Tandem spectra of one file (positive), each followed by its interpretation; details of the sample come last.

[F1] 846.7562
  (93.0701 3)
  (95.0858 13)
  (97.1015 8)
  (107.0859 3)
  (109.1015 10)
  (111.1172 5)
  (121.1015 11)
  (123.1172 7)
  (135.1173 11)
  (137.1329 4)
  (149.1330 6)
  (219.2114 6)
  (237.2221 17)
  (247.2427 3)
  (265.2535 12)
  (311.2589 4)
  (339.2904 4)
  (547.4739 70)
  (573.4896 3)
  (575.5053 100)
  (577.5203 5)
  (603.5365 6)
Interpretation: [M+NH4]+ of TG 50:3, C53H96O6 (rule-based lipid annotation). Only the total of carbons and double bonds is known. Retention time: 1636 s.
Fragment ions: 95.0858: C7H11+; 97.1015: C7H13+; 109.1015: C8H13+; 111.1172: C8H15+; 121.1015: C9H13+; 123.1172: C9H15+; 135.1173: C10H15+; 137.1329: C10H17+; 149.1330: C11H17+; 219.2114: C16H27+; 237.2221: C16H29O+; 265.2535: C18H33O+; 311.2589: C19H35O3+; 547.4739: C35H63O4+; 575.5053: C37H67O4+; 577.5203: C37H69O4+; 603.5365: C39H71O4+

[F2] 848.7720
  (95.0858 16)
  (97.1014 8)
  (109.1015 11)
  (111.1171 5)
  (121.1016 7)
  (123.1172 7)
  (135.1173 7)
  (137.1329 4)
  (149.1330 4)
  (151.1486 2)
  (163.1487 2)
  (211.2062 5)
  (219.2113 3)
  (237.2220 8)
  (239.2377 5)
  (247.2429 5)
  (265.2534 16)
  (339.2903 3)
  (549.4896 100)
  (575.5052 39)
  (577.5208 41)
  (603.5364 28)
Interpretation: [M+NH4]+ of TG 50:2, C53H98O6 (rule-based lipid annotation). Retention time: 1666 s.
Fragment ions: 95.0858: C7H11+; 97.1014: C7H13+; 109.1015: C8H13+; 111.1171: C8H15+; 121.1016: C9H13+; 123.1172: C9H15+; 135.1173: C10H15+; 149.1330: C11H17+; 211.2062: C14H27O+; 237.2220: C16H29O+; 239.2377: C16H31O+; 247.2429: C18H31+; 265.2534: C18H33O+; 549.4896: C35H65O4+; 575.5052: C37H67O4+; 577.5208: C37H69O4+; 603.5364: C39H71O4+

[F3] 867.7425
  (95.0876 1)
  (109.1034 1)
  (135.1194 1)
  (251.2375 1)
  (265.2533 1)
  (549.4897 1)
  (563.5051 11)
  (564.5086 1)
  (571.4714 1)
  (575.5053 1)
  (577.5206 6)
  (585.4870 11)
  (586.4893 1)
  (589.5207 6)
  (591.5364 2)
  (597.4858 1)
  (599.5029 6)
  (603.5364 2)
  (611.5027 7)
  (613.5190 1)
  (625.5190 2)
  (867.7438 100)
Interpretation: C54H100NaO6+; most likely C54H100O6 as [M+Na]+. No structure assigned. (p = 0.97). Retention time: 1682 s.
Fragment ions: 251.2375: C17H31O+; 265.2533: C18H33O+; 549.4897: C35H65O4+; 563.5051: C36H67O4+; 575.5053: C37H67O4+; 597.4858: C37H66NaO4+; 611.5027: C38H68NaO4+; 625.5190: C39H70NaO4+; 867.7438: C54H100NaO6+ precursor

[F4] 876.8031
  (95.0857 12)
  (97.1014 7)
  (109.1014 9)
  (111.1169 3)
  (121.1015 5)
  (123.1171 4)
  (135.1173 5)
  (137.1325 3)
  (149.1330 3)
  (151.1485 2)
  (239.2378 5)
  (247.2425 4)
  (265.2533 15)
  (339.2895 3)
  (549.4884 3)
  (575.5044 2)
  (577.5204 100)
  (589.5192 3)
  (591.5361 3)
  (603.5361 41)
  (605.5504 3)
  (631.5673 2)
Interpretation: Lipid: TG 52:2 (C55H102O6, [M+NH4]+). Sum composition; the individual chains are not resolved. Retention time: 1690 s.
Fragment ions: 95.0857: C7H11+; 97.1014: C7H13+; 109.1014: C8H13+; 121.1015: C9H13+; 123.1171: C9H15+; 135.1173: C10H15+; 239.2378: C16H31O+; 265.2533: C18H33O+; 577.5204: C37H69O4+; 603.5361: C39H71O4+

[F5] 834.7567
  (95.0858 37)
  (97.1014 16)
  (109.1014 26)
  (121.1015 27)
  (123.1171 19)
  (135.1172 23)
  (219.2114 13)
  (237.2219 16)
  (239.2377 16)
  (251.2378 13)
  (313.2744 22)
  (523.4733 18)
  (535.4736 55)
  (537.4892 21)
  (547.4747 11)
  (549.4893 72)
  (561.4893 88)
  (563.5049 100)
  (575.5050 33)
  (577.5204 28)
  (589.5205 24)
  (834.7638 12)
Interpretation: [M+NH4]+ of TG 49:2, C52H96O6 (rule-based lipid annotation). Only the total of carbons and double bonds is known. Retention time: 1662 s.
Fragment ions: 95.0858: C7H11+; 97.1014: C7H13+; 109.1014: C8H13+; 121.1015: C9H13+; 123.1171: C9H15+; 135.1172: C10H15+; 219.2114: C16H27+; 237.2219: C16H29O+; 239.2377: C16H31O+; 251.2378: C17H31O+; 313.2744: C19H37O3+; 523.4733: C33H63O4+; 535.4736: C34H63O4+; 537.4892: C34H65O4+; 547.4747: C35H63O4+; 549.4893: C35H65O4+; 561.4893: C36H65O4+; 563.5049: C36H67O4+; 575.5050: C37H67O4+; 577.5204: C37H69O4+; 589.5205: C38H69O4+; 834.7638: C52H100NO6+ precursor

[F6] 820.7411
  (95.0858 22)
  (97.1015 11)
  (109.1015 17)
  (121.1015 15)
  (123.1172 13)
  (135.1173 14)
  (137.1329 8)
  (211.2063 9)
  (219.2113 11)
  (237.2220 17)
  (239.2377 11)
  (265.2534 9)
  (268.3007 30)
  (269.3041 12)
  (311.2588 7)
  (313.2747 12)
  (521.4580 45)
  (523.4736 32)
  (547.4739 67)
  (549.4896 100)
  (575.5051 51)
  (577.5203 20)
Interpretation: Composition C51H98NO6+; not identified further. (p = 1.00). Retention time: 1645 s.
Fragment ions: 95.0858: C7H11+; 97.1015: C7H13+; 109.1015: C8H13+; 121.1015: C9H13+; 123.1172: C9H15+; 135.1173: C10H15+; 137.1329: C10H17+; 211.2063: C14H27O+; 219.2113: C16H27+; 237.2220: C16H29O+; 239.2377: C16H31O+; 265.2534: C18H33O+; 268.3007: C18H38N+; 311.2588: C19H35O3+; 313.2747: C19H37O3+; 521.4580: C33H61O4+; 523.4736: C33H63O4+; 547.4739: C35H63O4+; 549.4896: C35H65O4+; 575.5051: C37H67O4+; 577.5203: C37H69O4+

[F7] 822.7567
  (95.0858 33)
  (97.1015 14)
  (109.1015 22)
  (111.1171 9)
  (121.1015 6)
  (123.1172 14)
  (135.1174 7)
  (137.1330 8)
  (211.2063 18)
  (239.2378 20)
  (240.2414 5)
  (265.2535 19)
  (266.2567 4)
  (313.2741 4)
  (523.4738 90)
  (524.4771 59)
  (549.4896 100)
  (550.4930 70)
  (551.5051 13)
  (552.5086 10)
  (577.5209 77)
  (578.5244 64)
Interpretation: [M+NH4]+ of TG 48:1, C51H96O6 (rule-based lipid annotation). Sum composition; the individual chains are not resolved. Retention time: 1666 s.
Fragment ions: 95.0858: C7H11+; 97.1015: C7H13+; 109.1015: C8H13+; 111.1171: C8H15+; 121.1015: C9H13+; 123.1172: C9H15+; 135.1174: C10H15+; 137.1330: C10H17+; 211.2063: C14H27O+; 239.2378: C16H31O+; 265.2535: C18H33O+; 313.2741: C19H37O3+; 523.4738: C33H63O4+; 549.4896: C35H65O4+; 551.5051: C35H67O4+; 577.5209: C37H69O4+

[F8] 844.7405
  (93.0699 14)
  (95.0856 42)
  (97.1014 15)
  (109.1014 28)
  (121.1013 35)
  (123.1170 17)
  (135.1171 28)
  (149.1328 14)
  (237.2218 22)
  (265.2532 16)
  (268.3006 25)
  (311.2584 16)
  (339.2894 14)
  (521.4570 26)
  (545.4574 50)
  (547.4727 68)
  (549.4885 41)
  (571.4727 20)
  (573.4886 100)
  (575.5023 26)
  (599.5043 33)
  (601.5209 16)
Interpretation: Composition C53H98NO6+; not identified further. (p = 1.00). Retention time: 1618 s.
Fragment ions: 93.0699: C7H9+; 95.0856: C7H11+; 97.1014: C7H13+; 109.1014: C8H13+; 121.1013: C9H13+; 123.1170: C9H15+; 135.1171: C10H15+; 149.1328: C11H17+; 237.2218: C16H29O+; 265.2532: C18H33O+; 268.3006: C18H38N+; 311.2584: C19H35O3+; 339.2894: C21H39O3+; 521.4570: C33H61O4+; 545.4574: C35H61O4+; 547.4727: C35H63O4+; 549.4885: C35H65O4+; 571.4727: C37H63O4+; 573.4886: C37H65O4+; 599.5043: C39H67O4+; 601.5209: C39H69O4+

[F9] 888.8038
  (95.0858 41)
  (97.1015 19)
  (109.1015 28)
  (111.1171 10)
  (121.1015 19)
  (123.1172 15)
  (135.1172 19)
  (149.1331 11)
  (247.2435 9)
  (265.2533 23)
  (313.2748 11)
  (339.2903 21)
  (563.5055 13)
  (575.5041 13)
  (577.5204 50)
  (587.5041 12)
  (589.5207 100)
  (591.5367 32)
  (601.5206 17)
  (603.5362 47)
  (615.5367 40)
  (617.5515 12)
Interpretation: [M+NH4]+ of TG 53:3, C56H102O6 (rule-based lipid annotation). Sum composition; the individual chains are not resolved. Retention time: 1690 s.
Fragment ions: 95.0858: C7H11+; 97.1015: C7H13+; 109.1015: C8H13+; 111.1171: C8H15+; 121.1015: C9H13+; 123.1172: C9H15+; 135.1172: C10H15+; 149.1331: C11H17+; 247.2435: C18H31+; 265.2533: C18H33O+; 313.2748: C19H37O3+; 339.2903: C21H39O3+; 563.5055: C36H67O4+; 575.5041: C37H67O4+; 577.5204: C37H69O4+; 587.5041: C38H67O4+; 589.5207: C38H69O4+; 591.5367: C38H71O4+; 601.5206: C39H69O4+; 603.5362: C39H71O4+; 615.5367: C40H71O4+; 617.5515: C40H73O4+

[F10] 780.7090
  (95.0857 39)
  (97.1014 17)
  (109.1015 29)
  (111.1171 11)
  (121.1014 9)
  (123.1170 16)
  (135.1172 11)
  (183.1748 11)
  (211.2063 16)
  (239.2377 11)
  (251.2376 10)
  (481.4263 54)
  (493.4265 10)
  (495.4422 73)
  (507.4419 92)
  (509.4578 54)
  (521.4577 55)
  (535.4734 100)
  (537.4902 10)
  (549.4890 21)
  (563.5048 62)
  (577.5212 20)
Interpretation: Lipid: TG 45:1 (C48H90O6, [M+NH4]+). Only the total of carbons and double bonds is known. Retention time: 1624 s.
Fragment ions: 95.0857: C7H11+; 97.1014: C7H13+; 109.1015: C8H13+; 111.1171: C8H15+; 121.1014: C9H13+; 123.1170: C9H15+; 135.1172: C10H15+; 183.1748: C12H23O+; 211.2063: C14H27O+; 239.2377: C16H31O+; 251.2376: C17H31O+; 481.4263: C30H57O4+; 493.4265: C31H57O4+; 495.4422: C31H59O4+; 507.4419: C32H59O4+; 509.4578: C32H61O4+; 521.4577: C33H61O4+; 535.4734: C34H63O4+; 537.4902: C34H65O4+; 549.4890: C35H65O4+; 563.5048: C36H67O4+; 577.5212: C37H69O4+

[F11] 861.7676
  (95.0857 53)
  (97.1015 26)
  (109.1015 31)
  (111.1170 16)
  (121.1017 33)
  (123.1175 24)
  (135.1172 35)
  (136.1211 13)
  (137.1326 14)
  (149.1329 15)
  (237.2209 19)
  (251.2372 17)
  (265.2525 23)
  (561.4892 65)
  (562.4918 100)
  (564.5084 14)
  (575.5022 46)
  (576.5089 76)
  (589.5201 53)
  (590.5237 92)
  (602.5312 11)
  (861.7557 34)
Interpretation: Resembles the [M+NH4]+ spectrum of TG 49:3 (m/z 832.7389); the precursor differs by +CH3N. 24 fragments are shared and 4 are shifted. Formula C53H97NO6, [M+NH4]+. The link is tentative. Retention time: 1651 s.
Fragment ions: 95.0857: C7H11+; 97.1015: C7H13+; 109.1015: C8H13+; 111.1170: C8H15+; 121.1017: C9H13+; 123.1175: C9H15+; 135.1172: C10H15+; 137.1326: C10H17+; 149.1329: C11H17+; 237.2209: C16H29O+; 251.2372: C17H31O+; 265.2525: C18H33O+; 561.4892: C36H65O4+; 575.5022: C32H67N2O6+; 589.5201: C38H69O4+

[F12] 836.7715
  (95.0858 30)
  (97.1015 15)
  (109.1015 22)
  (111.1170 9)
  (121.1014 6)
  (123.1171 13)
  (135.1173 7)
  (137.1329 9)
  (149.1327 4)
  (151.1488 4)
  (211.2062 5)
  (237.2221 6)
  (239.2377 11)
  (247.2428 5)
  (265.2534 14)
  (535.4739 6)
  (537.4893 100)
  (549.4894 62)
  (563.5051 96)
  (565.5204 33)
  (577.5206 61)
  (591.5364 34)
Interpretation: Lipid: TG 49:1 (C52H98O6, [M+NH4]+). Retention time: 1677 s.
Fragment ions: 95.0858: C7H11+; 97.1015: C7H13+; 109.1015: C8H13+; 111.1170: C8H15+; 121.1014: C9H13+; 123.1171: C9H15+; 135.1173: C10H15+; 137.1329: C10H17+; 149.1327: C11H17+; 211.2062: C14H27O+; 237.2221: C16H29O+; 239.2377: C16H31O+; 247.2428: C18H31+; 265.2534: C18H33O+; 535.4739: C34H63O4+; 537.4893: C34H65O4+; 549.4894: C35H65O4+; 563.5051: C36H67O4+; 565.5204: C36H69O4+; 577.5206: C37H69O4+; 591.5364: C38H71O4+

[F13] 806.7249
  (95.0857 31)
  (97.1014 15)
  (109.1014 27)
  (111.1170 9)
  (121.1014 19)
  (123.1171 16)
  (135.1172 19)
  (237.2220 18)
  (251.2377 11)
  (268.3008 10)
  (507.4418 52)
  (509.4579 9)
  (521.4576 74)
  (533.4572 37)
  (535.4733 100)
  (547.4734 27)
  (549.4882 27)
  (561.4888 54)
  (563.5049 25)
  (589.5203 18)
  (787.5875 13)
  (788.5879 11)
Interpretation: Lipid: TG 47:2 (C50H92O6, [M+NH4]+). Retention time: 1626 s.
Fragment ions: 95.0857: C7H11+; 97.1014: C7H13+; 109.1014: C8H13+; 111.1170: C8H15+; 121.1014: C9H13+; 123.1171: C9H15+; 135.1172: C10H15+; 237.2220: C16H29O+; 251.2377: C17H31O+; 268.3008: C18H38N+; 507.4418: C32H59O4+; 509.4579: C32H61O4+; 521.4576: C33H61O4+; 533.4572: C34H61O4+; 535.4733: C34H63O4+; 547.4734: C35H63O4+; 549.4882: C35H65O4+; 561.4888: C36H65O4+; 563.5049: C36H67O4+; 589.5203: C38H69O4+

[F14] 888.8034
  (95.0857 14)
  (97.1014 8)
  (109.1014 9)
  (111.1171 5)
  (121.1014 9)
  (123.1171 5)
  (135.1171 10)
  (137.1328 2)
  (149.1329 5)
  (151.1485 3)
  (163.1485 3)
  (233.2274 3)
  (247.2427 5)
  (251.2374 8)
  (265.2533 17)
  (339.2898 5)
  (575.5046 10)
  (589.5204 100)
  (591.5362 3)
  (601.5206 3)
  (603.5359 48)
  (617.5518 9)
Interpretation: triacylglycerol; TG 53:3; C56H102O6; [M+NH4]+. Only the total of carbons and double bonds is known. Retention time: 1680 s.
Fragment ions: 95.0857: C7H11+; 97.1014: C7H13+; 109.1014: C8H13+; 111.1171: C8H15+; 121.1014: C9H13+; 123.1171: C9H15+; 135.1171: C10H15+; 149.1329: C11H17+; 247.2427: C18H31+; 251.2374: C17H31O+; 265.2533: C18H33O+; 339.2898: C21H39O3+; 575.5046: C37H67O4+; 589.5204: C38H69O4+; 603.5359: C39H71O4+; 617.5518: C40H73O4+

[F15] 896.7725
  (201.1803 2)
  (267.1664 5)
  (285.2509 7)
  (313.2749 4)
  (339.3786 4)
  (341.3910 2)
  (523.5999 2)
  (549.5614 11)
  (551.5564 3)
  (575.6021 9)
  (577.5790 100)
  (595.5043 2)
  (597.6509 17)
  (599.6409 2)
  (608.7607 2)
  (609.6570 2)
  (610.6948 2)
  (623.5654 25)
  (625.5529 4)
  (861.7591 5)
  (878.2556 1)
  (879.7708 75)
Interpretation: Composition C57H102NO6+; not identified further. (p = 0.92). Retention time: 1644 s.
Fragment ions: 549.5614: C37H73O2+; 623.5654: C42H73NO2+•; 879.7708: C57H101NO5+•

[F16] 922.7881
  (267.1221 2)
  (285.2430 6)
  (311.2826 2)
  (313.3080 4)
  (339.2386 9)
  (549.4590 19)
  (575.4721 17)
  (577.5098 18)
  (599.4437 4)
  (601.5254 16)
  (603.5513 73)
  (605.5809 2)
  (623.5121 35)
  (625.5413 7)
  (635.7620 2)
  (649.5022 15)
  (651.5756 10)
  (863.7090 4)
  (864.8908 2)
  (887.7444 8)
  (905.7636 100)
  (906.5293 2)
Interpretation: Composition C59H104NO6+; not identified further. (p = 0.99). Retention time: 1645 s.
Fragment ions: 285.2430: C17H33O3+; 575.4721: C39H61NO2+•; 577.5098: C36H67NO4+•; 601.5254: C42H67NO+•; 603.5513: C43H71O+; 623.5121: C37H69NO6+•; 625.5413: C38H73O6+; 651.5756: C44H75O3+; 905.7636: C59H101O6+ loss of NH3

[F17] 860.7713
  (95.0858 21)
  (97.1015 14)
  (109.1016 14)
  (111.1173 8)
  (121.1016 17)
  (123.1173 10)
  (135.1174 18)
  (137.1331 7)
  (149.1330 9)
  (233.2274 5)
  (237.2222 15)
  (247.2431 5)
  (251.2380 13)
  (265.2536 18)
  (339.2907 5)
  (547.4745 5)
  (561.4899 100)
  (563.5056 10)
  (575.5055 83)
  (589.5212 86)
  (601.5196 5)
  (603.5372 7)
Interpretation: [M+NH4]+ of TG 51:3, C54H98O6 (rule-based lipid annotation). Only the total of carbons and double bonds is known. Retention time: 1655 s.
Fragment ions: 95.0858: C7H11+; 97.1015: C7H13+; 109.1016: C8H13+; 111.1173: C8H15+; 121.1016: C9H13+; 123.1173: C9H15+; 135.1174: C10H15+; 137.1331: C10H17+; 149.1330: C11H17+; 233.2274: C17H29+; 237.2222: C16H29O+; 247.2431: C18H31+; 251.2380: C17H31O+; 265.2536: C18H33O+; 339.2907: C21H39O3+; 547.4745: C35H63O4+; 561.4899: C36H65O4+; 563.5056: C36H67O4+; 575.5055: C37H67O4+; 589.5212: C38H69O4+; 601.5196: C39H69O4+; 603.5372: C39H71O4+

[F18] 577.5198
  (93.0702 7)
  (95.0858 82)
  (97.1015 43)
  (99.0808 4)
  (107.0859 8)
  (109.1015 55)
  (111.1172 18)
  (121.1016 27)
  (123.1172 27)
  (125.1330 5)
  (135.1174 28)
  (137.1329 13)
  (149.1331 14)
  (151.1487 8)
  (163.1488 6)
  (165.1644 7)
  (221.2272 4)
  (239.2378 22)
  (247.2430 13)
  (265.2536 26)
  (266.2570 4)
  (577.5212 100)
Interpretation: Composition C37H69O4+; not identified further. (p = 1.00). Retention time: 1696 s.
Fragment ions: 93.0702: C7H9+; 95.0858: C7H11+; 97.1015: C7H13+; 99.0808: C6H11O+; 107.0859: C8H11+; 109.1015: C8H13+; 111.1172: C8H15+; 121.1016: C9H13+; 123.1172: C9H15+; 125.1330: C9H17+; 135.1174: C10H15+; 137.1329: C10H17+; 149.1331: C11H17+; 151.1487: C11H19+; 163.1488: C12H19+; 165.1644: C12H21+; 221.2272: C16H29+; 239.2378: C16H31O+; 247.2430: C18H31+; 265.2536: C18H33O+; 577.5212: C37H69O4+ precursor

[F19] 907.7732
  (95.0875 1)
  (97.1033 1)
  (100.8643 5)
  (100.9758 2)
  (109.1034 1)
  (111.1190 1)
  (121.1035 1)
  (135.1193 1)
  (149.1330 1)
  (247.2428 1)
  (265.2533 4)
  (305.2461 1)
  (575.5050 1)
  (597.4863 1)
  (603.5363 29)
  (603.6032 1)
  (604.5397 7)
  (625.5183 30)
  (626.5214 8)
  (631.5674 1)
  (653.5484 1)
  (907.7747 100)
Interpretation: Tentative: TG 54:3 (C57H104O6, [M+Na]+). Retention time: 1692 s.
Fragment ions: 149.1330: C11H17+; 247.2428: C18H31+; 265.2533: C18H33O+; 305.2461: C18H34NaO2+; 907.7747: C57H104NaO6+ precursor

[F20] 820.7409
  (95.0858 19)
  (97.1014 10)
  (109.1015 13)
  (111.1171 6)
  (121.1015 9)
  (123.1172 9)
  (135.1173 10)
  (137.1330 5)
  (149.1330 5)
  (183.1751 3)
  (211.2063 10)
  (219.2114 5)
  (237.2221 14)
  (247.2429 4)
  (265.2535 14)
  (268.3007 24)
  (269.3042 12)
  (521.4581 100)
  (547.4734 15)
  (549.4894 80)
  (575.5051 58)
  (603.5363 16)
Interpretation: Composition C51H98NO6+; not identified further. Class: Glycerolipids. (p = 0.98). Retention time: 1636 s.
Fragment ions: 95.0858: C7H11+; 97.1014: C7H13+; 109.1015: C8H13+; 111.1171: C8H15+; 121.1015: C9H13+; 123.1172: C9H15+; 135.1173: C10H15+; 137.1330: C10H17+; 149.1330: C11H17+; 211.2063: C14H27O+; 219.2114: C16H27+; 237.2221: C16H29O+; 265.2535: C18H33O+; 268.3007: C18H38N+; 521.4581: C33H61O4+; 547.4734: C35H63O4+; 549.4894: C35H65O4+; 575.5051: C37H67O4+; 603.5363: C39H71O4+

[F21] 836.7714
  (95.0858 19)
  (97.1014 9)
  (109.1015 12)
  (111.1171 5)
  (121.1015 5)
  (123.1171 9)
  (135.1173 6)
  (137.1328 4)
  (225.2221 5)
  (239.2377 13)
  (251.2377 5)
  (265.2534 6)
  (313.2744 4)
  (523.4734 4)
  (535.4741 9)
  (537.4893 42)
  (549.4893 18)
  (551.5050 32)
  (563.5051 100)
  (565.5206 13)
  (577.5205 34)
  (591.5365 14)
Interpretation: triacylglycerol; TG 49:1; C52H98O6; [M+NH4]+. Only the total of carbons and double bonds is known. Retention time: 1686 s.
Fragment ions: 95.0858: C7H11+; 97.1014: C7H13+; 109.1015: C8H13+; 111.1171: C8H15+; 121.1015: C9H13+; 123.1171: C9H15+; 135.1173: C10H15+; 137.1328: C10H17+; 225.2221: C15H29O+; 239.2377: C16H31O+; 251.2377: C17H31O+; 265.2534: C18H33O+; 313.2744: C19H37O3+; 523.4734: C33H63O4+; 535.4741: C34H63O4+; 537.4893: C34H65O4+; 549.4893: C35H65O4+; 551.5050: C35H67O4+; 563.5051: C36H67O4+; 565.5206: C36H69O4+; 577.5205: C37H69O4+; 591.5365: C38H71O4+

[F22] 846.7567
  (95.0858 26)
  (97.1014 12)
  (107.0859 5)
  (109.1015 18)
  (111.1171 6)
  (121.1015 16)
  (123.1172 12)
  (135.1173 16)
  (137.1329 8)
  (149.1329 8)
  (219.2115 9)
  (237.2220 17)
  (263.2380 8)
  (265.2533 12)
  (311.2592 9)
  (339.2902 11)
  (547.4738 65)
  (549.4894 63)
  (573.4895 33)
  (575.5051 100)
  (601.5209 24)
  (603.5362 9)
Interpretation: [M+NH4]+ of TG 50:3, C53H96O6 (rule-based lipid annotation). Retention time: 1646 s.
Fragment ions: 95.0858: C7H11+; 97.1014: C7H13+; 107.0859: C8H11+; 109.1015: C8H13+; 111.1171: C8H15+; 121.1015: C9H13+; 123.1172: C9H15+; 135.1173: C10H15+; 137.1329: C10H17+; 149.1329: C11H17+; 219.2115: C16H27+; 237.2220: C16H29O+; 263.2380: C18H31O+; 265.2533: C18H33O+; 311.2592: C19H35O3+; 339.2902: C21H39O3+; 547.4738: C35H63O4+; 549.4894: C35H65O4+; 573.4895: C37H65O4+; 575.5051: C37H67O4+; 601.5209: C39H69O4+; 603.5362: C39H71O4+

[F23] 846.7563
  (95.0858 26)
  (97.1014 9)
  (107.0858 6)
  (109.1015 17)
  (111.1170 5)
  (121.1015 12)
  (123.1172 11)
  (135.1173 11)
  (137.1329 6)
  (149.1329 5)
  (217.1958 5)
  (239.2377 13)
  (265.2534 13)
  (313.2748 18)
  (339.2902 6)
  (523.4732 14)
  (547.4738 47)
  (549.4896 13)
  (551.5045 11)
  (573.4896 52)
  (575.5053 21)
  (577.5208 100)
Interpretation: Lipid: TG 50:3 (C53H96O6, [M+NH4]+). Retention time: 1658 s.
Fragment ions: 95.0858: C7H11+; 97.1014: C7H13+; 107.0858: C8H11+; 109.1015: C8H13+; 111.1170: C8H15+; 121.1015: C9H13+; 123.1172: C9H15+; 135.1173: C10H15+; 137.1329: C10H17+; 149.1329: C11H17+; 217.1958: C16H25+; 239.2377: C16H31O+; 265.2534: C18H33O+; 313.2748: C19H37O3+; 339.2902: C21H39O3+; 523.4732: C33H63O4+; 547.4738: C35H63O4+; 549.4896: C35H65O4+; 551.5045: C35H67O4+; 573.4896: C37H65O4+; 575.5053: C37H67O4+; 577.5208: C37H69O4+

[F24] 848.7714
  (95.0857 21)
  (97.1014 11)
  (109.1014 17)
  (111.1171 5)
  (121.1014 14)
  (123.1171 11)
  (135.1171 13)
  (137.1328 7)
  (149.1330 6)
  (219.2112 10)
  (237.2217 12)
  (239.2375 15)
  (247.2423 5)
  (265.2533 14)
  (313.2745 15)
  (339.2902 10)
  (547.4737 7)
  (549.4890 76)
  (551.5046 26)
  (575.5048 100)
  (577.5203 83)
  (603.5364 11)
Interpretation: Level 3: TG 50:2 | C53H98O6 | [M+NH4]+. Retention time: 1675 s.
Fragment ions: 95.0857: C7H11+; 97.1014: C7H13+; 109.1014: C8H13+; 111.1171: C8H15+; 121.1014: C9H13+; 123.1171: C9H15+; 135.1171: C10H15+; 137.1328: C10H17+; 149.1330: C11H17+; 219.2112: C16H27+; 237.2217: C16H29O+; 239.2375: C16H31O+; 247.2423: C18H31+; 265.2533: C18H33O+; 313.2745: C19H37O3+; 339.2902: C21H39O3+; 547.4737: C35H63O4+; 549.4890: C35H65O4+; 551.5046: C35H67O4+; 575.5048: C37H67O4+; 577.5203: C37H69O4+; 603.5364: C39H71O4+

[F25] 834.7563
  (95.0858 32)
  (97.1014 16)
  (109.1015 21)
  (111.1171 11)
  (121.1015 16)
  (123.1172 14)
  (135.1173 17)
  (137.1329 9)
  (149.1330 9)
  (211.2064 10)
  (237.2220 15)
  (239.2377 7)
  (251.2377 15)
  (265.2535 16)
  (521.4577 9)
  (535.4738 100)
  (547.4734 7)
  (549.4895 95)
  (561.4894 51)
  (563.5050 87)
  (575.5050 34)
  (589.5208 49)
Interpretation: [M+NH4]+ of TG 49:2, C52H96O6 (rule-based lipid annotation). Only the total of carbons and double bonds is known. Retention time: 1653 s.
Fragment ions: 95.0858: C7H11+; 97.1014: C7H13+; 109.1015: C8H13+; 111.1171: C8H15+; 121.1015: C9H13+; 123.1172: C9H15+; 135.1173: C10H15+; 137.1329: C10H17+; 149.1330: C11H17+; 211.2064: C14H27O+; 237.2220: C16H29O+; 239.2377: C16H31O+; 251.2377: C17H31O+; 265.2535: C18H33O+; 521.4577: C33H61O4+; 535.4738: C34H63O4+; 547.4734: C35H63O4+; 549.4895: C35H65O4+; 561.4894: C36H65O4+; 563.5050: C36H67O4+; 575.5050: C37H67O4+; 589.5208: C38H69O4+

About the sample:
Species: Homo sapiens
Mass spectrometer: LTQ Orbitrap Velos
Preparation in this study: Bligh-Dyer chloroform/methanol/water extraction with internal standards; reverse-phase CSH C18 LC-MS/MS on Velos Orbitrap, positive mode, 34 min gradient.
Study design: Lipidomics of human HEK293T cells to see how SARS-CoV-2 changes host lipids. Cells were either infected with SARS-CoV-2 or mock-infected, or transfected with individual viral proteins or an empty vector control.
This injection: strain: HEK293T; time: 48 h; treatment: viral protein orf6 plasmid; material: cells
Study: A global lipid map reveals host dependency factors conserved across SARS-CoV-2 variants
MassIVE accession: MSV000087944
